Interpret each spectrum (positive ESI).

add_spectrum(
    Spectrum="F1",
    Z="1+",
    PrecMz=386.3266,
    peak_list=[(55.0547, 107, "C4H7+"), (57.0704, 223, "C4H9+"), (69.0702, 577, "C5H9+"), (71.0859, 158, "C5H11+"), (81.0701, 218, "C6H9+"), (83.0857, 415, "C6H11+"), (85.1013, 154, "C6H13+"), (91.8888, 135), (95.0856, 460, "C7H11+"), (97.0649, 235, "C6H9O+"), (97.1014, 309, "C7H13+"), (99.0442, 133, "C5H7O2+"), (99.0806, 140, "C6H11O+"), (101.0598, 110, "C5H9O2+"), (107.0857, 200, "C8H11+"), (109.1014, 999, "C8H13+"), (111.0806, 199, "C7H11O+"), (111.1170, 365, "C8H15+"), (113.0599, 203, "C6H9O2+"), (121.1015, 360), (123.0807, 187), (123.1171, 826, "C9H15+"), (125.0964, 188, "C8H13O+"), (125.1328, 222, "C9H17+"), (127.1120, 112, "C8H15O+"), (135.1171, 243, "C10H15+"), (137.0966, 241), (137.1331, 193, "C10H17+"), (149.1328, 262, "C11H17+"), (151.1482, 467, "C11H19+"), (155.1070, 335, "C9H15O2+"), (163.1484, 130, "C12H19+"), (193.1592, 126, "C13H21O+ (loss of C9H23NO3)"), (305.2840, 305, "C21H37O+ (loss of CH7NO3)"), (309.2791, 116, "C20H37O2+ (loss of C2H7NO2)"), (333.2788, 407, "C22H37O2+ (loss of 2 H2O + NH3)")]
)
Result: Ion formula C22H44NO4+; adduct and structure open. Observed at 5.9 min.

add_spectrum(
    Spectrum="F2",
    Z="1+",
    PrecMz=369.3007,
    peak_list=[(55.0547, 155), (57.0704, 385, "C4H9+"), (67.0546, 163, "C5H7+"), (69.0702, 918, "C5H9+"), (71.0858, 422, "C5H11+"), (81.0700, 235, "C6H9+"), (83.0857, 599, "C6H11+"), (85.1013, 366, "C6H13+"), (89.0597, 142), (93.0700, 171, "C7H9+"), (95.0856, 691, "C7H11+"), (97.0649, 146, "C6H9O+"), (97.1013, 488, "C7H13+"), (107.0857, 272, "C8H11+"), (109.1014, 999, "C8H13+"), (111.0806, 281, "C7H11O+"), (111.1170, 410, "C8H15+"), (113.0601, 346), (121.0651, 167), (121.1014, 455), (123.0807, 205), (123.1170, 926, "C9H15+"), (124.1204, 141), (125.1328, 270, "C9H17+"), (135.1171, 351, "C10H15+"), (137.0965, 492), (149.1328, 158, "C11H17+"), (151.1483, 193, "C11H19+"), (155.1069, 496, "C9H15O2+"), (163.1483, 271, "C12H19+"), (165.0912, 170), (179.1434, 186, "C12H19O+ (loss of C10H22O3)"), (193.1590, 140, "C13H21O+ (loss of C9H20O3)"), (227.1279, 369), (305.2837, 311), (333.2794, 294, "C22H37O2+ (loss of 2 H2O)")]
)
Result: Level 3: related to FA 18:2, with +C4H8O2 (+88.0524 Da). Formula C22H40O4, [M+H]+. The link is tentative. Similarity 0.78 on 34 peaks. Observed at 5.9 min.

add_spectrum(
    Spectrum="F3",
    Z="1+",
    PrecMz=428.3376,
    peak_list=[(55.0547, 178, "C4H7+"), (67.0546, 126, "C5H7+"), (69.0702, 487, "C5H9+"), (71.0859, 99, "C5H11+"), (81.0701, 172, "C6H9+"), (83.0856, 319, "C6H11+"), (85.0649, 178, "C5H9O+"), (95.0856, 633, "C7H11+"), (97.0649, 241, "C6H9O+"), (97.1013, 250, "C7H13+"), (99.0804, 133, "C6H11O+"), (107.0857, 189, "C8H11+"), (109.1014, 999, "C8H13+"), (110.1045, 111), (111.0443, 252, "C6H7O2+"), (111.1171, 168, "C8H15+"), (119.0857, 105, "C9H11+"), (121.1014, 323), (123.0806, 319), (123.1170, 599, "C9H15+"), (125.0964, 179, "C8H13O+"), (127.1120, 109, "C8H15O+"), (135.1170, 186, "C10H15+"), (137.0965, 123), (137.1329, 261, "C10H17+"), (149.1328, 269, "C11H17+"), (151.1122, 104, "C10H15O+"), (151.1484, 261, "C11H19+"), (153.0912, 115, "C9H13O2+"), (155.0104, 126), (155.1070, 112, "C9H15O2+"), (161.1326, 122, "C12H17+"), (163.1116, 94, "C11H15O+"), (163.1482, 114, "C12H19+"), (177.1641, 124, "C13H21+"), (183.1018, 95, "C10H15O3+")]
)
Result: Ion C24H46NO5+, likely [M+NH4]+ of C24H42O5; structure open. Observed at 5.9 min.

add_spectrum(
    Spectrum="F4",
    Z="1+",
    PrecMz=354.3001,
    peak_list=[(69.0702, 408, "C5H9+"), (80.9481, 88), (81.0702, 228, "C6H9+"), (82.9452, 168), (83.0857, 358, "C6H11+"), (85.0650, 107, "C5H9O+"), (90.9768, 239), (95.0856, 560, "C7H11+"), (97.0651, 97, "C6H9O+"), (97.1015, 158, "C7H13+"), (107.0859, 213, "C8H11+"), (109.1014, 945, "C8H13+"), (111.0445, 148, "C6H7O2+"), (111.0807, 126, "C7H11O+"), (111.1171, 150, "C8H15+"), (113.0601, 141, "C6H9O2+"), (119.0858, 91, "C9H11+"), (121.1015, 379), (123.0809, 138), (123.1171, 621, "C9H15+"), (125.0964, 253, "C8H13O+"), (127.1124, 108, "C8H15O+"), (135.1171, 348, "C10H15+"), (137.0967, 228), (137.1331, 213, "C10H17+"), (149.1328, 263, "C11H17+"), (151.1485, 368, "C11H19+"), (161.1328, 109, "C12H17+ (loss of C9H23NO3)"), (177.1644, 105, "C13H21+ (loss of C8H19NO3)"), (179.1432, 120, "C12H19O+ (loss of C9H21NO2)"), (191.1801, 375, "C14H23+ (loss of C7H17NO3)"), (301.2530, 107, "C21H33O+ (loss of 2 H2O + NH3)"), (308.9000, 87), (319.2642, 254, "C21H35O2+ (loss of H2O + NH3)"), (337.2738, 999, "C21H37O3+ (loss of NH3)"), (338.2773, 301)]
)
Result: Ion formula C21H40NO3+; adduct and structure open. Observed at 5.9 min.

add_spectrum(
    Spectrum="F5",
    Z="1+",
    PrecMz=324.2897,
    peak_list=[(55.0547, 48, "C4H7+"), (57.0704, 51, "C4H9+"), (62.0605, 999, "C2H8NO+"), (67.0546, 99, "C5H7+"), (69.0703, 107, "C5H9+"), (81.0701, 121, "C6H9+"), (83.0856, 84, "C6H11+"), (95.0856, 158, "C7H11+"), (97.1014, 81, "C7H13+"), (99.0805, 35), (107.0857, 57, "C8H11+"), (109.1014, 188, "C8H13+"), (111.1169, 32), (121.1014, 91), (123.0807, 56), (123.1171, 138, "C9H15+"), (125.0964, 39), (127.1121, 41, "C8H15O+ (loss of C12H23NO)"), (135.1173, 33), (137.0965, 35), (137.1328, 67, "C10H17+ (loss of C10H21NO2)"), (149.1326, 53, "C11H17+ (loss of C9H21NO2)"), (151.1481, 32), (161.1327, 41, "C12H17+ (loss of C8H21NO2)"), (163.1480, 31), (306.2800, 42, "C20H36NO+ (loss of H2O)"), (307.2632, 96, "C20H35O2+ (loss of NH3)"), (324.2901, 97, "precursor")]
)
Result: Fragments are those of a N-acylethanolamine. Mass fits NAE 18:2, C20H37NO2, as [M+H]+. Observed at 5.9 min.

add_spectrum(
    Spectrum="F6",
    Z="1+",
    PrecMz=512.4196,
    peak_list=[(69.0702, 40, "C5H9+"), (81.0701, 35), (83.0857, 57, "C6H11+"), (89.0598, 999, "C4H9O2+"), (90.0631, 41), (95.0856, 53, "C7H11+"), (97.0650, 40, "C6H9O+"), (107.0856, 51, "C8H11+"), (109.1014, 131, "C8H13+"), (113.0599, 36), (121.1015, 67), (123.0807, 101), (123.1170, 98, "C9H15+"), (133.0863, 755, "C6H13O3+"), (134.0897, 30), (137.0968, 34), (149.1327, 34), (177.1124, 100, "C8H17O4+"), (283.1760, 39), (327.2016, 263, "C14H31O8+ (loss of C12H27N)"), (328.2050, 36)]
)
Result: Ion C26H58NO8+, likely [M+NH4]+ of C26H54O8; structure open. Likely class: Organooxygen compounds. Observed at 5.9 min.
Structure candidates for C26H54O8 [M+NH4]+, most likely first: Dodecylheptaglycol, CCCCCCCCCCCCOCCOCCOCCOCCOCCOCCOCCO 0.30 | CCCCCCCCCCC(C)OCCOCCOCCOCCOCCOCCOCCO (in silico) 0.05 | none of these 0.65

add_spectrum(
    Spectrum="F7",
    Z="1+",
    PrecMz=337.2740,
    peak_list=[(55.0547, 65, "C4H7+"), (57.0704, 87, "C4H9+"), (67.0546, 61, "C5H7+"), (69.0702, 379, "C5H9+"), (81.0701, 192, "C6H9+"), (83.0857, 221, "C6H11+"), (85.0649, 81, "C5H9O+"), (89.0598, 297), (95.0856, 514, "C7H11+"), (97.1013, 157, "C7H13+"), (107.0857, 158, "C8H11+"), (109.1014, 999, "C8H13+"), (111.0806, 159, "C7H11O+"), (111.1170, 130, "C8H15+"), (113.0599, 108, "C6H9O2+"), (121.1014, 284), (123.0807, 95), (123.1170, 499, "C9H15+"), (125.0964, 93, "C8H13O+"), (135.1172, 179, "C10H15+"), (137.0965, 296), (137.1329, 191, "C10H17+"), (139.1122, 135, "C9H15O+ (loss of C12H22O2)"), (149.1328, 294, "C11H17+ (loss of C10H20O3)"), (151.0967, 361), (151.1120, 80, "C10H15O+ (loss of C11H22O2)"), (151.1484, 503, "C11H19+ (loss of C10H18O3)"), (155.1068, 67, "C9H15O2+ (loss of C12H22O)"), (161.1330, 69, "C12H17+ (loss of C9H20O3)"), (163.1482, 176, "C12H19+ (loss of C9H18O3)"), (177.1640, 62, "C13H21+ (loss of C8H16O3)"), (179.1434, 134, "C12H19O+ (loss of C9H18O2)"), (189.1641, 72, "C14H21+ (loss of C7H16O3)"), (191.1797, 148, "C14H23+ (loss of C7H14O3)"), (303.2684, 138), (321.2791, 636)]
)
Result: Ion formula C21H37O3+; adduct and structure open. Observed at 6.0 min.

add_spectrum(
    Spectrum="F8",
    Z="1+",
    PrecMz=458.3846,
    peak_list=[(55.0548, 205, "C4H7+"), (57.0340, 97, "C3H5O+"), (57.0704, 135, "C4H9+"), (69.0702, 760, "C5H9+"), (81.0701, 342, "C6H9+"), (83.0856, 583, "C6H11+"), (85.0650, 145, "C5H9O+"), (95.0856, 696, "C7H11+"), (97.0649, 292, "C6H9O+"), (97.1013, 265, "C7H13+"), (99.0442, 529, "C5H7O2+"), (99.0806, 176, "C6H11O+"), (101.0598, 353, "C5H9O2+"), (107.0858, 246, "C8H11+"), (109.1014, 999, "C8H13+"), (111.0807, 151, "C7H11O+"), (111.1171, 191, "C8H15+"), (113.0599, 145, "C6H9O2+"), (115.0757, 114, "C6H11O2+"), (119.0857, 588, "C9H11+"), (121.1015, 347), (123.0807, 462), (123.1171, 816, "C9H15+"), (124.1207, 103), (127.1121, 187, "C8H15O+"), (135.0809, 94, "C9H11O+"), (135.1172, 166, "C10H15+"), (137.1328, 264, "C10H17+"), (139.1121, 108, "C9H15O+"), (141.0915, 134, "C8H13O2+"), (147.1172, 104, "C11H15+"), (149.1326, 330, "C11H17+"), (151.1486, 305, "C11H19+"), (157.0860, 115, "C8H13O3+"), (165.1639, 108, "C12H21+"), (323.2950, 99, "C21H39O2+ (loss of C5H13NO3)")]
)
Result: Ion formula probably C26H52NO5+. Observed at 6.0 min.

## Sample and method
Species: Mus musculus
MS platform: Q Exactive
Preparation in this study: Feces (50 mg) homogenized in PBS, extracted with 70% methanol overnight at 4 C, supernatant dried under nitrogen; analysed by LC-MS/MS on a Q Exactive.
Sample metadata: material: feces; treatment: mono-colonized with Prevotella copri
Dataset: Mono-Colonized GF Reporter Mice
Accession: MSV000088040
